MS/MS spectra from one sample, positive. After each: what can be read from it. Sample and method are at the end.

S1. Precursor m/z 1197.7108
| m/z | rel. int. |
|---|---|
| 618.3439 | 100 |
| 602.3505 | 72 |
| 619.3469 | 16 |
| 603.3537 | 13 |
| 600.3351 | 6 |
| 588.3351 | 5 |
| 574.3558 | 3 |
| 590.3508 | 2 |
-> Unknown. RT = 5.1 min

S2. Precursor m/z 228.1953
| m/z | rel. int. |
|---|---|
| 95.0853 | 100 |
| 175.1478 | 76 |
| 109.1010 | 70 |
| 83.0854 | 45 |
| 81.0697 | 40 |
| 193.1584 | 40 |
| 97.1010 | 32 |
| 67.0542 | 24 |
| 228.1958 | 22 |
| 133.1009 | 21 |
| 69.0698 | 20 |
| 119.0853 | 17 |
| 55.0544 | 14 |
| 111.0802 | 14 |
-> Composition C13H26NO2+; not identified further. Class: Fatty Acyls. RT = 4.9 min

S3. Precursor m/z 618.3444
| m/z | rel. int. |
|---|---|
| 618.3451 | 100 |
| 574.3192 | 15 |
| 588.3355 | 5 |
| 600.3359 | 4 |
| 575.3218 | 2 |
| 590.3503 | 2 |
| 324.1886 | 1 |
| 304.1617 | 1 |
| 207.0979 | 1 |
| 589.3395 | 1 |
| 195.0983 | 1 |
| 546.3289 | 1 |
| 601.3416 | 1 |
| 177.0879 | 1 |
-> Likely formula C29H49N5O8 ([M+Na]+, ion C29H49N5NaO8+). Class: Peptidomimetics. RT = 4.9 min

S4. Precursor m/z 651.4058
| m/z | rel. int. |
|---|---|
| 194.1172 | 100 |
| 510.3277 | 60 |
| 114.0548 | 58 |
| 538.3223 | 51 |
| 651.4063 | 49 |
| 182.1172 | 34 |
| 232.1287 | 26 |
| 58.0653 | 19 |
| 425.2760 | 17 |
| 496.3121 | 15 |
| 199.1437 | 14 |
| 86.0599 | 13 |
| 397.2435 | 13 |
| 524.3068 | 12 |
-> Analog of Destruxin B (CCC(C)C1NC(=O)C2CCCN2C(=O)C(CC(C)C)OC(=O)CCNC(=O)C(C)N(C)C(=O)C(C(C)C)N(C)C1=O); mass difference +57.0215, +C2H3NO. Ion C32H55N6O8+, neutral C32H54N6O8. The link is tentative. RT = 4.9 min

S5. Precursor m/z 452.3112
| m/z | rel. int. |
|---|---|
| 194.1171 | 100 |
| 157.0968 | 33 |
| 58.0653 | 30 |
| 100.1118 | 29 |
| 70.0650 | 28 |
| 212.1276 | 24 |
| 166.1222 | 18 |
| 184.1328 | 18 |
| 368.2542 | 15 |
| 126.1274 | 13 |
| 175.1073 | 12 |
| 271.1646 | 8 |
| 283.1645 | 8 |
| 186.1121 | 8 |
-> Likely formula C24H41N3O5 ([M+H]+, ion C24H42N3O5+). Class: Peptidomimetics. RT = 5.2 min

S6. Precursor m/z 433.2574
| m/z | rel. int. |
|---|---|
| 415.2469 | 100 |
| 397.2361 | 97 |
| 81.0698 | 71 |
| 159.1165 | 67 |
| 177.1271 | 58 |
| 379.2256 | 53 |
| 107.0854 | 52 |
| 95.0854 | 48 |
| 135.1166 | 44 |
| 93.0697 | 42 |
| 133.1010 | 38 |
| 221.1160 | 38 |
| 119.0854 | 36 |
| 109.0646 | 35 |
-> Composition C25H37O6+; not identified further. RT = 5.1 min

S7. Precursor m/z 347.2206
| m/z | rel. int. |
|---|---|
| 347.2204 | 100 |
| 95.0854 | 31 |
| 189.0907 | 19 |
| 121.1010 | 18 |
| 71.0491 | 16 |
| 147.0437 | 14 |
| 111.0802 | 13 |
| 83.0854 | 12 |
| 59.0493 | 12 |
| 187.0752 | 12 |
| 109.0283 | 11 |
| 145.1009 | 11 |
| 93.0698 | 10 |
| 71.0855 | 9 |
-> Composition C21H31O4+; not identified further. RT = 5.0 min

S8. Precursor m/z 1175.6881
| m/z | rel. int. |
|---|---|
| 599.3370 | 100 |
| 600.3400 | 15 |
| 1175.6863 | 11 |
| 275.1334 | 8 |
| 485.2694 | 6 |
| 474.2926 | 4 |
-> Not annotated. RT = 4.9 min

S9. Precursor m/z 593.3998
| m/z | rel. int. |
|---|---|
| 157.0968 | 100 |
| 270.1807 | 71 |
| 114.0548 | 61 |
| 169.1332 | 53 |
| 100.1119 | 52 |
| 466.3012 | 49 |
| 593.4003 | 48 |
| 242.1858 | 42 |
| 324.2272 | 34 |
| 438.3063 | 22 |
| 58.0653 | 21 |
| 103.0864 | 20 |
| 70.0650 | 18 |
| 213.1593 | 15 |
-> Likely formula C30H52N6O6 ([M+H]+, ion C30H53N6O6+). RT = 5.0 min

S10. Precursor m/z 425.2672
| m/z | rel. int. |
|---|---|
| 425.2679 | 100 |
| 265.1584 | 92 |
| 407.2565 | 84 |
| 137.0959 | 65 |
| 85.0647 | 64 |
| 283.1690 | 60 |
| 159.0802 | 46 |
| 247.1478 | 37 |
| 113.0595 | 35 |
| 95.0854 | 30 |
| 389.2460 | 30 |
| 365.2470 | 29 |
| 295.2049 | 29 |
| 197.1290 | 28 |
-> Composition C27H37O4+; not identified further. RT = 5.0 min

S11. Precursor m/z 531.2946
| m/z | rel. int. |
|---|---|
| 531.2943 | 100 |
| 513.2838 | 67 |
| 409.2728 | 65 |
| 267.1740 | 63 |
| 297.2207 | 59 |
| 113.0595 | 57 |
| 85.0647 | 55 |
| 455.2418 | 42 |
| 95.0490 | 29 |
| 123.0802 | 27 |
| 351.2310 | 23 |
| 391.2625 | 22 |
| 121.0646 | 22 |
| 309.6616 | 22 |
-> Composition C30H43O8+; not identified further. RT = 5.0 min

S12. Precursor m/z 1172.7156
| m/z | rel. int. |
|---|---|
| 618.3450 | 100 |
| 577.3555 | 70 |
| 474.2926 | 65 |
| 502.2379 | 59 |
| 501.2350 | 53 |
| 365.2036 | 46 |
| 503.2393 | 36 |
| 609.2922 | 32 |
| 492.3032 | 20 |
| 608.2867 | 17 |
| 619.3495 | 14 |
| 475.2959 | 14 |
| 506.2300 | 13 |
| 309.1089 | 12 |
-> Unknown. RT = 4.9 min

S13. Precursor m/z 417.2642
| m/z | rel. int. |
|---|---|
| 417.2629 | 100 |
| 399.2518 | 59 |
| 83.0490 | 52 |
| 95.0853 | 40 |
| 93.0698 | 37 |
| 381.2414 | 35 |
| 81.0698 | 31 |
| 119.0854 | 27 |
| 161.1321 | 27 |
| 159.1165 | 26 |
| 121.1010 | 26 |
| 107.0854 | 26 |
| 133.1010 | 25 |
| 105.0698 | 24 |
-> Composition C25H37O5+; not identified further. RT = 5.1 min

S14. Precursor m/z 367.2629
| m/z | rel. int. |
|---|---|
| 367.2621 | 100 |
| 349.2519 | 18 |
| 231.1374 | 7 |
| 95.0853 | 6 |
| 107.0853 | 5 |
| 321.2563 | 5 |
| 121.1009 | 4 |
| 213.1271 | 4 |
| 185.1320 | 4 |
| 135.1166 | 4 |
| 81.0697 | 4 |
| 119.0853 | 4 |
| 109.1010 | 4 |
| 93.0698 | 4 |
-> Composition C25H35O2+; not identified further. Class: Prenol lipids. RT = 4.9 min

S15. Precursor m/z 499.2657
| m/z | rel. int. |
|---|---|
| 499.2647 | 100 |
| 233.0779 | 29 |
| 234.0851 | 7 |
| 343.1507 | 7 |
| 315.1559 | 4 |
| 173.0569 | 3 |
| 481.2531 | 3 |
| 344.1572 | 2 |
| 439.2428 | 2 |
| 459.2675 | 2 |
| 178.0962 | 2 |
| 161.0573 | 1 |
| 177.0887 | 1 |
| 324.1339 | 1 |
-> Likely formula C27H40O7 ([M+Na]+, ion C27H40NaO7+). RT = 5.0 min.
Possible structures for C27H40O7 [M+Na]+ (probability): 13% asnovolin I, COC(=O)CCC1(C)C(C(C)(C)O)CCC(C)C12CC1(C)C(C)=C(C(=O)OC)C(=O)C(C)=C1O2; 87% something else

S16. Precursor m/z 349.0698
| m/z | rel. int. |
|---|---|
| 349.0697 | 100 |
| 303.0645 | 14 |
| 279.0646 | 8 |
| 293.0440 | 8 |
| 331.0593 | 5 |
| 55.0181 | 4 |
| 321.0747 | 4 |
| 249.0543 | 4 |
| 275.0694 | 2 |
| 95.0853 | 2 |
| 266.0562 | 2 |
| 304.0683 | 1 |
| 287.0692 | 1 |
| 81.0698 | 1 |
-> Likely formula C20H12O6 ([M+H]+, ion C20H13O6+). RT = 5.0 min.
Possible structures for C20H12O6 [M+H]+ (probability): 20% Hortein, O=C1CCC(=O)c2c1c(O)c(O)c1c2-c2ccc(O)c3c(O)ccc-1c23; 80% something else

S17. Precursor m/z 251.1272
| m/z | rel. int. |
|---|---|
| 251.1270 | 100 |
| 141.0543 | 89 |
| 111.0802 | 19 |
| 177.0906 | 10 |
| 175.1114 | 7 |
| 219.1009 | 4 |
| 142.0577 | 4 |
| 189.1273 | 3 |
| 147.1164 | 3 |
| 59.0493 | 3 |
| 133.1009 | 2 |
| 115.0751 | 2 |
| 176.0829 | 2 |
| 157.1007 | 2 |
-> Likely formula C14H18O4 ([M+H]+, ion C14H19O4+). RT = 4.9 min

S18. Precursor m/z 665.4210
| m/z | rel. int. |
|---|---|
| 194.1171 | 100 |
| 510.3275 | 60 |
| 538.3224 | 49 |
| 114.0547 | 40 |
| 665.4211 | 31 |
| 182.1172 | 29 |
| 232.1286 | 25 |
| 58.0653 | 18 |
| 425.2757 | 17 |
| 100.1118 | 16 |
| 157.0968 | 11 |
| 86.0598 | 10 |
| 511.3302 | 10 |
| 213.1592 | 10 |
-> Likely formula C33H56N6O8 ([M+H]+, ion C33H57N6O8+). Class: Peptidomimetics. RT = 5.1 min

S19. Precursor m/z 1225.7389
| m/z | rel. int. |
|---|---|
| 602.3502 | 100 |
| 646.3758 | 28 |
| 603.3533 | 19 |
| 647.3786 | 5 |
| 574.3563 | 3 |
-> Unassigned. RT = 5.1 min

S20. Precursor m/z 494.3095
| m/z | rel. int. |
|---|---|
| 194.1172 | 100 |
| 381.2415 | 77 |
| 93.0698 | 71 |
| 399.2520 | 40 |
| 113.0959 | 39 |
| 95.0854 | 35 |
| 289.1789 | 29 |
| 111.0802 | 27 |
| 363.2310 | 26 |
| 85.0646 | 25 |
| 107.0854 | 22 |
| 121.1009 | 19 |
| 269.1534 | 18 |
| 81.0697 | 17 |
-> Composition C27H44NO7+; not identified further. RT = 5.0 min

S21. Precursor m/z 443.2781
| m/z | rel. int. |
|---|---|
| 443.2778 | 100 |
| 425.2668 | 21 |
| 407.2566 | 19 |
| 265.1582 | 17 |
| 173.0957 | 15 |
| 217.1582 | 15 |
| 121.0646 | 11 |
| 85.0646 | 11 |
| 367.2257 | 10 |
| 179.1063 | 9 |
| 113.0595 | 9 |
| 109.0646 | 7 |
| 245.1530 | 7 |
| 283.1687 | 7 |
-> Composition C27H39O5+; not identified further. RT = 5.1 min

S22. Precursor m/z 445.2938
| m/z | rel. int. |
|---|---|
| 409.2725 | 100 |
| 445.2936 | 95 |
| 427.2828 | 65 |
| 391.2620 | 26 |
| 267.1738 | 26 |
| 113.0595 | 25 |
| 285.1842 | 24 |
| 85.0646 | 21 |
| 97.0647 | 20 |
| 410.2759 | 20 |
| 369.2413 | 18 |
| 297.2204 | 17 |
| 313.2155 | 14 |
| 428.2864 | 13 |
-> Composition C27H41O5+; not identified further. RT = 4.9 min

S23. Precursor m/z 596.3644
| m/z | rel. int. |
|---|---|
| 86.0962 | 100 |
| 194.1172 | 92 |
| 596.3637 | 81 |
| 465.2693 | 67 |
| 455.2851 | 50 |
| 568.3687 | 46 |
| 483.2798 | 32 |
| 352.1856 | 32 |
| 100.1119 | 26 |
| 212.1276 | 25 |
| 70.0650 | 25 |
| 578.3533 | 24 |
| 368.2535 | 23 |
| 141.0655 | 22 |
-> Composition C29H50N5O8+; not identified further. Class: Peptidomimetics. RT = 5.0 min

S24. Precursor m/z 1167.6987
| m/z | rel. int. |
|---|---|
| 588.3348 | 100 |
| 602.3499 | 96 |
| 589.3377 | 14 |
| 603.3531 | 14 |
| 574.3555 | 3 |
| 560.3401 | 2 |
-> Not annotated. RT = 5.1 min

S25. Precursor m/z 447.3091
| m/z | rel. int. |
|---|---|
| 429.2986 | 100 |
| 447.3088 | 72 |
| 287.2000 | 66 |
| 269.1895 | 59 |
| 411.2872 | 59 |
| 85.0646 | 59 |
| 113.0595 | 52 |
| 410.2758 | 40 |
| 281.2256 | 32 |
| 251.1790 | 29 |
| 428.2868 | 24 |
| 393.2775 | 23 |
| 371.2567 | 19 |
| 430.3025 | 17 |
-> Composition C27H43O5+; not identified further. RT = 5.1 min

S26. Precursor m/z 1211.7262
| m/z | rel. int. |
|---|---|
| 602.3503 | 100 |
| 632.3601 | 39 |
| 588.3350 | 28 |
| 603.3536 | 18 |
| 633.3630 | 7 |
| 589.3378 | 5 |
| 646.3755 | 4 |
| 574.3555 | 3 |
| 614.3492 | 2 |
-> Unknown. RT = 5.1 min

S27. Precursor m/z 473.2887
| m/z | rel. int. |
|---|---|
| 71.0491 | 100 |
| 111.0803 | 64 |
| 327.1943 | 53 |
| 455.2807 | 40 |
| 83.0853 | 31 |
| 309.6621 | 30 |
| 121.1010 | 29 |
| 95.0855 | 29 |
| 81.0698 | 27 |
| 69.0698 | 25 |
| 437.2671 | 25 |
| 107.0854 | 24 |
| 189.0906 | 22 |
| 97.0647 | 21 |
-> No confident match or formula. RT = 5.1 min

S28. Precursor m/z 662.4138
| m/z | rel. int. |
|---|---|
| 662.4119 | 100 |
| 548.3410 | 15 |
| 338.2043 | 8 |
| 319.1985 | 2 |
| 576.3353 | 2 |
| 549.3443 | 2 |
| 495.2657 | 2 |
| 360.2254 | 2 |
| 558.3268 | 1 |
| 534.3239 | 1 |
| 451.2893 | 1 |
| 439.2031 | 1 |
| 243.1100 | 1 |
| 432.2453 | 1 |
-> Not annotated. RT = 5.0 min

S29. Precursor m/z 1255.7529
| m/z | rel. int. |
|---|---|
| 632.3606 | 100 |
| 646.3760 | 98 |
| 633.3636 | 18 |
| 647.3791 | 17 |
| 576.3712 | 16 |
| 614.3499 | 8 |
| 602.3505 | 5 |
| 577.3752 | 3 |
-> No annotation. RT = 5.1 min

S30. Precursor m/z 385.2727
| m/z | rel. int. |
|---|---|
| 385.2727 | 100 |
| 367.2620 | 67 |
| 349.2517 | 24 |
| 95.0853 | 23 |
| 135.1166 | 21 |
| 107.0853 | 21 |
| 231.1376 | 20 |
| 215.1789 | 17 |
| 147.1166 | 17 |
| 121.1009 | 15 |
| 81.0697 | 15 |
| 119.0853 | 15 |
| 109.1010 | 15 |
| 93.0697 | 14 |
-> Composition C25H37O3+; not identified further. RT = 4.9 min

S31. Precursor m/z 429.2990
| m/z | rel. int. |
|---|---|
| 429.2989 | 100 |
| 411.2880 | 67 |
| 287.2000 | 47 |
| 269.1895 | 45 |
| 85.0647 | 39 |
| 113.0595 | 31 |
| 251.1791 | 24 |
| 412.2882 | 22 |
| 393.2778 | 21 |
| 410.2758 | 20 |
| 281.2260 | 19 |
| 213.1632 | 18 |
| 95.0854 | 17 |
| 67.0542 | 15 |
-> Composition C27H41O4+; not identified further. RT = 5.0 min

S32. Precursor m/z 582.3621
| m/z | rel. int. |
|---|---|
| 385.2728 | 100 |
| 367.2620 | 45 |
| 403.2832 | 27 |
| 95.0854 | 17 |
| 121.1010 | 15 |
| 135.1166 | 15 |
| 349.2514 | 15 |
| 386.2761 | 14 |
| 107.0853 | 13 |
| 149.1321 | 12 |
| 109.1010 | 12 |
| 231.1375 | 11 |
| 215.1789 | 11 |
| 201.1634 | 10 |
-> Likely formula C31H48O9 ([M+NH4]+, ion C31H52NO9+). RT = 4.9 min

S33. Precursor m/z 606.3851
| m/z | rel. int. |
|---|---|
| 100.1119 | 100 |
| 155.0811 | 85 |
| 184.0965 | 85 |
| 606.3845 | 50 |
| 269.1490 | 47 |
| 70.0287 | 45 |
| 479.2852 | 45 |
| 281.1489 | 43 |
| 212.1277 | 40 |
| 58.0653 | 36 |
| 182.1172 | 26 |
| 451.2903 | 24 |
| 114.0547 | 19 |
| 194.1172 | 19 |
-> Likely formula C31H51N5O7 ([M+H]+, ion C31H52N5O7+). Class: Peptidomimetics. RT = 5.1 min

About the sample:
Organism or sample type: Alternaria
Mass spectrometer: Q Exactive
Preparation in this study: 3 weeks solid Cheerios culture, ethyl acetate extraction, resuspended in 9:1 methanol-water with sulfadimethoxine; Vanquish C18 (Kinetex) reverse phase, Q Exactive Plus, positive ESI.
Extract: ethyl acetate
Time: 3 weeks
Method: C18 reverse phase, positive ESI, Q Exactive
Material: fungal culture extract
Data set: Chemical and Genetic Fungal Diversity
